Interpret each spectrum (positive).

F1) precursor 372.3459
    60.0450 (1000) C2H6NO+
    88.0760 (913) C4H10NO+
    95.0858 (87) C7H11+
    280.2982 (87)
    292.2991 (89) C20H38N+ (loss of C2H8O3)
    298.3098 (129) C19H40NO+ (loss of C3H6O2)
    310.3090 (768) C20H40NO+ (loss of C2H6O2)
    311.3125 (116)
    328.3194 (486) C20H42NO2+ (loss of C2H4O)
    372.3450 (92) C22H46NO3+ (precursor)
Best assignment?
Tentative composition C22H46NO3+. Retention 8.5 min.

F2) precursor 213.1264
    67.0549 (107) C5H7+ (loss of C10H10O)
    69.0705 (97) C5H9+ (loss of C10H8O)
    81.0701 (183) C6H9+ (loss of C9H8O)
    95.0857 (384) C7H11+ (loss of C8H6O)
    109.1012 (132) C8H13+ (loss of C7H4O)
    157.0645 (209) C11H9O+ (loss of C4H8)
    161.1317 (163)
    179.1426 (76)
    185.1320 (94) C14H17+ (loss of CO)
    213.1268 (1000) C15H17O+ (precursor)
Identity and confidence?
Composition C15H17O+; not identified further. Retention 8.5 min.

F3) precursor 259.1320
    104.1070 (60)
    149.0231 (314) C8H5O3+ (loss of C8H14)
    169.0864 (51) C9H13O3+ (loss of C7H6)
    171.0803 (61) C12H11O+ (loss of C4H8O2)
    175.0385 (1000) C10H7O3+ (loss of C6H12)
    199.0750 (156) C13H11O2+ (loss of C3H8O)
    217.0854 (117) C13H13O3+ (loss of C3H6)
    223.1112 (132) C16H15O+ (loss of 2 H2O)
    241.1208 (244)
    259.1328 (117) C16H19O3+ (precursor)
What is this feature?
Composition C16H19O3+; not identified further. Retention 8.5 min.

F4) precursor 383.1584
    121.0647 (237) C8H9O+
    182.0807 (1000) C9H12NO3+
    183.0842 (68)
    184.0752 (589) C12H10NO+ (loss of C9H13NO4)
    185.0798 (64)
    187.0744 (66) C12H11O2+ (loss of C9H12N2O3)
    226.1221 (103) C15H16NO+ (loss of C6H7NO4)
    347.1391 (57) C21H19N2O3+ (loss of 2 H2O)
    365.1454 (71)
    383.1584 (310) C21H23N2O5+ (precursor)
Annotation?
Formula C21H22N2O5 ([M+H]+), rings plus double bonds: 12. No structure assigned. Retention 8.5 min.

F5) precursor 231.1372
    95.0857 (149) C7H11+ (loss of C8H8O2)
    121.1011 (170) C9H13+ (loss of C6H6O2)
    131.0852 (168) C10H11+ (loss of C5H8O2)
    145.1008 (154) C11H13+ (loss of C4H6O2)
    157.0643 (232) C11H9O+ (loss of C4H10O)
    161.0591 (161) C10H9O2+ (loss of C5H10)
    177.1632 (226)
    185.1319 (1000) C14H17+ (loss of CH2O2)
    213.1268 (737) C15H17O+ (loss of H2O)
    231.1373 (633) C15H19O2+ (precursor)
Best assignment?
Composition C15H19O2+; not identified further. Retention 8.5 min.

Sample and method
Organisms in the study include: Bacteria, Fungi
MS platform: Q Exactive Plus
This injection: material: building material coupon swab; setting: high humidity chamber (94% relative humidity)
Data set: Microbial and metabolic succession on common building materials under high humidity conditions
Tags: metabolomics, built environment
